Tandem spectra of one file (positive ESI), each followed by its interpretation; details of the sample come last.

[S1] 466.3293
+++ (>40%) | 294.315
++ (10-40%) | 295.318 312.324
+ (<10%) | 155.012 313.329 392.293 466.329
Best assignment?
Likely formula C23H48NO6P ([M+H]+, ion C23H49NO6P+). Class: Glycerophospholipids. RT = 7.2 min.
Candidates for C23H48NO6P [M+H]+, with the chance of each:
CCCCCCCCC=CCCCCCCCCNCCOP(=O)(O)OCC(O)CO (in silico): 0.09
something else: 0.91
Peaks:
m/z 466.329 precursor
m/z 312.324 C20H42NO+ (loss of C3H7O5P)
m/z 294.315 C20H40N+ (loss of C3H9O6P)

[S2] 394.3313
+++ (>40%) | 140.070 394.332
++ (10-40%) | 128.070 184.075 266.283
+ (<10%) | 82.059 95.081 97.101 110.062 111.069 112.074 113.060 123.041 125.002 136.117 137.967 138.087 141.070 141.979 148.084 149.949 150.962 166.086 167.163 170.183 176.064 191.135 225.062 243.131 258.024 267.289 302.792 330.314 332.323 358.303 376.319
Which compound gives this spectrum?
Ion formula C24H44NO3+; adduct and structure open. RT = 8.5 min.
Peaks:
m/z 394.332 precursor
m/z 376.319 C24H42NO2+ (loss of H2O)
m/z 330.314 C23H40N+ (loss of CH2O2 + H2O)
m/z 266.283 C18H36N+ (loss of C6H8O3)
m/z 166.086 C9H12NO2+
m/z 141.070 C11H9+
m/z 140.070 C7H10NO2+
m/z 128.070 C6H10NO2+
m/z 97.101 C7H13+

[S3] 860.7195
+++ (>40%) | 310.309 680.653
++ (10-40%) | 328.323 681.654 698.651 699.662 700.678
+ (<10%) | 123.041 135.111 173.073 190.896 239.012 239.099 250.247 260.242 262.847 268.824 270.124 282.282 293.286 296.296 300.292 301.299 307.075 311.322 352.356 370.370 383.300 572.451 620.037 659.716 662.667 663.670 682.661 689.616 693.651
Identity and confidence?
Likely formula C49H97NO10 ([M+H]+, ion C49H98NO10+). RT = 9.5 min.
Peaks:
m/z 700.678 C43H90NO5+ (loss of C6H8O5)
m/z 699.662 C47H87O3+ (loss of C2H11NO7)
m/z 698.651 C47H86O3+•
m/z 693.651 C48H85O2+ (loss of CH13NO8)
m/z 680.653 C43H86NO4+ (loss of C6H12O6)
m/z 572.451 C32H62NO7+
m/z 352.356 C23H46NO+
m/z 310.309 C20H40NO+

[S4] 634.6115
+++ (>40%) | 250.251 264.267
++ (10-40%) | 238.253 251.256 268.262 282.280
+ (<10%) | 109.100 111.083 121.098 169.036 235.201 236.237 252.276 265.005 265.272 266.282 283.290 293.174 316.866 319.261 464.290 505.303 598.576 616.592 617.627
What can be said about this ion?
[M+H]+ of Cer 41:2;O2, C41H79NO3 (rule-based lipid annotation). RT = 9.7 min.
Peaks:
m/z 268.262 C17H34NO+
m/z 264.267 C18H34N+
m/z 250.251 C17H32N+
m/z 238.253 C16H32N+
m/z 236.237 C16H30N+
m/z 109.100 C8H13+

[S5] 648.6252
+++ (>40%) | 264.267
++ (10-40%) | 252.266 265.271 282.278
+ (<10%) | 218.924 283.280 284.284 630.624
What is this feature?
Fragments are those of a ceramide. Mass fits Cer 18:1;O2/24:1, C42H81NO3, as [M+H]+. RT = 10.5 min.
Peaks:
m/z 282.278 C18H36NO+
m/z 264.267 C18H34N+

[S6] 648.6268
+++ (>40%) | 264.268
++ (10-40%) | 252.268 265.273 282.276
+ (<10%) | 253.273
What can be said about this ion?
Lipid: Cer 18:1;O2/24:1 (C42H81NO3, [M+H]+). RT = 10.5 min.
Peaks:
m/z 264.268 C18H34N+
m/z 252.268 C17H34N+

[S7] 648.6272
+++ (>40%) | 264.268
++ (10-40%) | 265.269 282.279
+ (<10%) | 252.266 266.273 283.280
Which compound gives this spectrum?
[M+H]+ of Cer 18:1;O2/24:1, C42H81NO3 (rule-based lipid annotation). RT = 10.5 min.
Peaks:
m/z 282.279 C18H36NO+
m/z 264.268 C18H34N+

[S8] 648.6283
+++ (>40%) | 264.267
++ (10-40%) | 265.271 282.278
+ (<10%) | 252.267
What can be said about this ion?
Head-group and chain ions give ceramide: Cer 18:1;O2/24:1, C42H81NO3, [M+H]+. RT = 10.6 min.
Peaks:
m/z 282.278 C18H36NO+
m/z 264.267 C18H34N+
m/z 252.267 C17H34N+

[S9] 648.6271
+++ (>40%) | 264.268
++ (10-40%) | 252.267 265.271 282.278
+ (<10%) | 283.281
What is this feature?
Level 3: Cer 18:1;O2/24:1 | C42H81NO3 | [M+H]+. Double-bond positions are not determined. RT = 10.6 min.
Peaks:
m/z 282.278 C18H36NO+
m/z 264.268 C18H34N+
m/z 252.267 C17H34N+

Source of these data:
Sample origin: Mus musculus
Mass spectrometer: impact
This injection: method: C18 RP-UHPLC, Bruker Maxis Impact, positive ESI; extract: methanol-water (1:1); health: healthy; material: caecum tissue
Dataset: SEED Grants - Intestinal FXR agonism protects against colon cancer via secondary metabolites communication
